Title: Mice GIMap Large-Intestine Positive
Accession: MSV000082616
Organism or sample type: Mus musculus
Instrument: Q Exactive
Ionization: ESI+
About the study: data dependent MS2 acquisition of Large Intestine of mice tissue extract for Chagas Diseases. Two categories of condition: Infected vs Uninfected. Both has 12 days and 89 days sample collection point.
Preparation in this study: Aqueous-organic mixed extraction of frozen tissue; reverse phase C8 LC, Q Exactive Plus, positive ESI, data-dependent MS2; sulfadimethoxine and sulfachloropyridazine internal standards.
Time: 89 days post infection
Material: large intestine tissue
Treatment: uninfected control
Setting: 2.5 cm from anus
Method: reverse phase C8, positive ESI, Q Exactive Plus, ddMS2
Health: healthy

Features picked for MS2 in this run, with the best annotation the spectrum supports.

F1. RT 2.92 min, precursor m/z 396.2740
396.273=1.000 = C22H38NO5+ (precursor)
85.028=0.284 = C4H5O2+
81.070=0.240 = C6H9+
67.054=0.217 = C5H7+
69.070=0.202 = C5H9+
378.264=0.189 = C22H36NO4+ (H2O lost)
93.070=0.178 = C7H9+
60.045=0.173 = C2H6NO+
95.086=0.173 = C7H11+
83.086=0.169 = C6H11+
55.055=0.166 = C4H7+
91.054=0.159 = C7H7+
79.054=0.152 = C6H7+
105.070=0.144 = C8H9+
What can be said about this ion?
The ion is C22H38NO5+.

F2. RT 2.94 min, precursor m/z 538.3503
104.107=1.000 = C5H14NO+
184.073=0.998 = C5H15NO4P+
86.096=0.575 = C5H12N+
125.000=0.320 = C2H6O4P+
538.350=0.304 = C26H53NO8P+ (precursor)
60.081=0.187 = C3H10N+
520.339=0.110 = C26H51NO7P+ (H2O lost)
71.073=0.063
98.984=0.042 = H4O4P+
81.070=0.029
95.086=0.025
67.054=0.023
What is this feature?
Lipid LPC 18:1;O (C26H52NO8P, [M+H]+); chains and positions are not fixed.

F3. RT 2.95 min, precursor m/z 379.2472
379.247=1.000 = C22H35O5+ (precursor)
81.070=0.621 = C6H9+
67.054=0.436 = C5H7+
93.070=0.432 = C7H9+
79.054=0.427 = C6H7+
95.086=0.411 = C7H11+
91.054=0.407 = C7H7+
69.070=0.324 = C5H9+
105.070=0.316 = C8H9+
107.049=0.295 = C7H7O+
343.227=0.293 = C22H31O3+ (2 H2O lost)
81.033=0.292
95.049=0.277 = C6H7O+
361.238=0.277 = C22H33O4+ (H2O lost)
Identity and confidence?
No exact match. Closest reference: alprostadil, CCCCCC(O)C=CC1C(O)CC(=O)C1CCCCCCC(=O)O ([M+H-H2O]+ 337.2373), shifted by +42.0106 (+C2H2O). That gives C22H35O5+. The scaffold is a hypothesis.

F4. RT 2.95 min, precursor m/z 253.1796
81.070=1.000 = C6H9+
235.169=0.756 = C15H23O2+ (H2O lost)
109.065=0.587 = C7H9O+
79.054=0.351 = C6H7+
93.070=0.312 = C7H9+
67.054=0.290 = C5H7+
107.086=0.284 = C8H11+
91.054=0.268 = C7H7+
95.086=0.261 = C7H11+
119.086=0.244 = C9H11+
179.143=0.210 = C12H19O+ (C3H6O2 lost)
105.070=0.173 = C8H9+
55.055=0.166 = C4H7+
121.101=0.156 = C9H13+
What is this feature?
The ion is C15H25O3+.

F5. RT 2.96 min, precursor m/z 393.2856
376.259=1.000 = C21H34N3O3+ (NH3 lost)
57.070=0.182 = C4H9+
302.187=0.091
81.070=0.090 = C6H9+
67.054=0.078 = C5H7+
91.054=0.068 = C7H7+
79.054=0.068 = C6H7+
95.086=0.065 = C7H11+
98.984=0.063
155.011=0.062
69.070=0.060 = C5H9+
209.130=0.060
105.070=0.058 = C8H9+
93.070=0.055 = C7H9+
What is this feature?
Ion formula probably C21H37N4O3+.

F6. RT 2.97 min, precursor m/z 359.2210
359.220=1.000 = C22H31O4+ (precursor)
91.054=0.326 = C7H7+
79.054=0.235 = C6H7+
81.070=0.223 = C6H9+
67.054=0.210 = C5H7+
105.070=0.204 = C8H9+
93.070=0.203 = C7H9+
117.070=0.196 = C9H9+
131.086=0.194 = C10H11+
341.212=0.147 = C22H29O3+ (H2O lost)
119.086=0.143 = C9H11+
129.070=0.135 = C10H9+
95.086=0.134 = C7H11+
107.049=0.129 = C7H7O+
Best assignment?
The ion is C22H31O4+.

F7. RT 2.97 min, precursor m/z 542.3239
184.073=1.000 = C5H15NO4P+
104.107=0.843 = C5H14NO+
86.096=0.608 = C5H12N+
125.000=0.297 = C2H6O4P+
542.324=0.207 = C28H49NO7P+ (precursor)
60.081=0.158 = C3H10N+
146.982=0.086
71.073=0.078
483.248=0.075
67.054=0.061 = C5H7+
524.313=0.046 = C28H47NO6P+ (H2O lost)
81.070=0.046 = C6H9+
98.984=0.042 = H4O4P+
95.086=0.036
What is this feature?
The ion is C28H49NO7P+. Class: Glycerophospholipids.

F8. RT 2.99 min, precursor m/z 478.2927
337.273=1.000 = C21H37O3+
104.107=0.318 = C5H14NO+
86.096=0.302 = C5H12N+
62.060=0.268 = C2H8NO+
81.070=0.258 = C6H9+
67.054=0.244 = C5H7+
125.000=0.214 = C2H6O4P+
95.085=0.193 = C7H11+
184.073=0.131 = C5H15NO4P+
69.070=0.121 = C5H9+
98.984=0.109 = H4O4P+
306.279=0.095 = C20H36NO+
55.055=0.090 = C4H7+
93.070=0.080 = C7H9+
What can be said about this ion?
The ion is C23H45NO7P+. Class: Glycerophospholipids.

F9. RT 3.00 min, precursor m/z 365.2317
365.231=1.000 = C21H33O5+ (precursor)
59.049=0.982 = C3H7O+
85.065=0.787 = C5H9O+
67.054=0.481 = C5H7+
101.060=0.458 = C5H9O2+
105.070=0.442 = C8H9+
315.196=0.409 = C20H27O3+ (CH6O2 lost)
81.070=0.406 = C6H9+
91.054=0.400 = C7H7+
55.055=0.365 = C4H7+
333.206=0.340 = C20H29O4+ (CH4O lost)
117.070=0.325 = C9H9+
347.221=0.322 = C21H31O4+ (H2O lost)
129.055=0.321 = C6H9O3+
What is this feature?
Ion formula probably C21H33O5+.

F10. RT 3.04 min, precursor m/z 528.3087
387.289=1.000 = C25H39O3+
67.054=0.268 = C5H7+
91.054=0.268 = C7H7+
86.096=0.235 = C5H12N+
79.054=0.220 = C6H7+
93.070=0.209 = C7H9+
81.070=0.199 = C6H9+
104.107=0.186 = C5H14NO+
105.070=0.160 = C8H9+
62.060=0.154 = C2H8NO+
95.086=0.125 = C7H11+
119.086=0.114 = C9H11+
55.055=0.075 = C4H7+
131.085=0.075 = C10H11+
What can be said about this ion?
The ion is C27H47NO7P+. Class: Glycerophospholipids.

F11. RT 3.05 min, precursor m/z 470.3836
85.028=1.000 = C4H5O2+
470.384=0.644 = C27H52NO5+ (precursor)
60.081=0.105 = C3H10N+
329.296=0.050
184.073=0.047
104.107=0.043 = C5H14NO+
144.102=0.041 = C7H14NO2+
67.054=0.031
81.070=0.031
145.049=0.030
86.096=0.030
95.086=0.029
55.055=0.026
57.034=0.024
Best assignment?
Level 3: CAR 20:1;O | C27H51NO5 | [M+H]+. The places of the oxygens and of any double bond are not determined.

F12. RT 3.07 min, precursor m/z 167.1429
97.065=1.000 = C6H9O+ (C5H10 lost)
71.049=0.386 = C4H7O+ (C7H12 lost)
81.070=0.230 = C6H9+ (C5H10O lost)
67.054=0.229 = C5H7+
167.143=0.206 = C11H19O+ (precursor)
121.084=0.205
79.054=0.189 = C6H7+ (C5H12O lost)
93.070=0.178 = C7H9+ (C4H10O lost)
107.086=0.156 = C8H11+ (C3H8O lost)
69.070=0.143 = C5H9+ (C6H10O lost)
55.055=0.130 = C4H7+
109.101=0.110 = C8H13+ (C3H6O lost)
83.049=0.067 = C5H7O+ (C6H12 lost)
85.065=0.058 = C5H9O+ (C6H10 lost)
Best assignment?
C11H19O+; most likely C11H18O as [M+H]+. No structure assigned.
Chance of each structure for C11H18O [M+H]+: undeca-1,3,5-trien-1-ol, CCCCCC=CC=CC=CO, p=0.18; undec-1-yn-5-one, C#CCCC(=O)CCCCCC, p=0.08; undeca-3,5-dien-2-one, CCCCCC=CC=CC(C)=O, p=0.08; none of these, p=0.66

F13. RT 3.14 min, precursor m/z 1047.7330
104.106=1.000 = C5H14NO+
184.072=0.761 = C5H15NO4P+
86.096=0.555 = C5H12N+
524.368=0.448
124.999=0.304 = C2H6O4P+
98.984=0.065 = H4O4P+
506.358=0.041
1047.731=0.034 = C52H109N2O14P2+ (precursor)
Annotation?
The ion is C52H109N2O14P2+. Class: Glycerophospholipids.

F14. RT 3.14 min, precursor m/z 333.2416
301.216=1.000 = C20H29O2+ (CH4O lost)
333.240=0.817 = C21H33O3+ (precursor)
91.054=0.793 = C7H7+
81.070=0.687 = C6H9+
105.070=0.641 = C8H9+
67.054=0.615 = C5H7+
131.086=0.595 = C10H11+
93.070=0.543 = C7H9+
79.054=0.527 = C6H7+
119.086=0.469 = C9H11+
117.070=0.444 = C9H9+
129.070=0.429 = C10H9+
283.206=0.403 = C20H27O+ (CH6O2 lost)
95.085=0.400 = C7H11+
Annotation?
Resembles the [M+H-H2O]+ spectrum of PGB1 (CCCCCC(O)C=CC1=C(CCCCCCC(=O)O)C(=O)CC1, m/z 319.2268); the precursor differs by +CH2. That gives C21H33O3+. The scaffold is a hypothesis.

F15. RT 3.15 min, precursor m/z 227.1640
81.070=1.000 = C6H9+
93.070=0.821 = C7H9+
67.054=0.763 = C5H7+
149.133=0.546 = C11H17+ (C2H6O3 lost)
79.054=0.407 = C6H7+
107.086=0.387 = C8H11+
95.086=0.348 = C7H11+
159.117=0.276 = C12H15+ (CH8O3 lost)
195.138=0.272 = C12H19O2+ (CH4O lost)
91.054=0.258 = C7H7+
135.117=0.251 = C10H15+ (C3H8O3 lost)
131.086=0.251 = C10H11+ (C3H12O3 lost)
69.070=0.240 = C5H9+
55.055=0.196 = C4H7+
What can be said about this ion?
The ion is C13H23O3+. Class: Fatty Acyls.

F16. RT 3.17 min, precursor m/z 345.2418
91.054=1.000 = C7H7+
81.070=0.769 = C6H9+
93.070=0.760 = C7H9+
345.244=0.688 = C22H33O3+ (precursor)
105.070=0.685 = C8H9+
67.054=0.654 = C5H7+
79.054=0.614 = C6H7+
327.231=0.604 = C22H31O2+ (H2O lost)
117.070=0.588 = C9H9+
119.086=0.578 = C9H11+
131.086=0.578 = C10H11+
95.086=0.507 = C7H11+
133.101=0.411 = C10H13+
129.070=0.395 = C10H9+
Best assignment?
The ion is C22H33O3+.

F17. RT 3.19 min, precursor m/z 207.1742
207.174=1.000 = C14H23O+ (precursor)
93.070=0.488 = C7H9+
81.070=0.466 = C6H9+
123.080=0.365 = C8H11O+ (C6H12 lost)
67.054=0.323 = C5H7+
79.054=0.305 = C6H7+
95.086=0.288 = C7H11+
91.054=0.259 = C7H7+
147.117=0.253 = C11H15+ (C3H8O lost)
105.070=0.229 = C8H9+
95.049=0.226 = C6H7O+
69.070=0.186 = C5H9+
71.049=0.172 = C4H7O+
55.055=0.163 = C4H7+
What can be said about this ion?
Formula only (level 4): ion C14H23O+; adduct uncertain.

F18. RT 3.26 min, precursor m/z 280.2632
81.070=1.000 = C6H9+
95.086=0.992 = C7H11+
280.263=0.882 = C18H34NO+ (precursor)
67.054=0.831 = C5H7+
263.237=0.743 = C18H31O+ (NH3 lost)
69.070=0.721 = C5H9+
55.055=0.518 = C4H7+
109.101=0.506 = C8H13+
83.086=0.482 = C6H11+
245.226=0.421 = C18H29+ (H2O + NH3 lost)
97.101=0.292 = C7H13+
123.117=0.224 = C9H15+
93.070=0.218 = C7H9+
57.070=0.188 = C4H9+
Annotation?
The ion is C18H34NO+. Class: Fatty Acyls.

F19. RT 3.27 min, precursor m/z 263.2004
263.201=1.000 = C17H27O2+ (precursor)
81.070=0.995 = C6H9+
67.054=0.807 = C5H7+
93.070=0.806 = C7H9+
95.086=0.755 = C7H11+
91.054=0.732 = C7H7+
119.086=0.661 = C9H11+
79.054=0.601 = C6H7+
105.070=0.599 = C8H9+
133.101=0.526 = C10H13+
107.086=0.368 = C8H11+
147.117=0.329 = C11H15+
109.101=0.319 = C8H13+
121.101=0.313 = C9H13+
Best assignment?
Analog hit: FA 20:4 | [M+H]+ | delta -42.0470 | -C3H6. Formula C17H26O2, [M+H]+. Likely change: C3H6 fewer (shorter chain). The scaffold is a hypothesis.

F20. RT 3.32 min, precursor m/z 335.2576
93.070=1.000 = C7H9+
81.070=0.968 = C6H9+
67.054=0.964 = C5H7+
79.054=0.897 = C6H7+
91.054=0.860 = C7H7+
105.070=0.774 = C8H9+
205.159=0.729 = C14H21O+
95.085=0.709 = C7H11+
71.086=0.658 = C5H11+
55.055=0.577 = C4H7+
303.232=0.575 = C20H31O2+ (CH4O lost)
119.085=0.541 = C9H11+
69.070=0.540 = C5H9+
131.086=0.520 = C10H11+
What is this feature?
The ion is C21H35O3+.
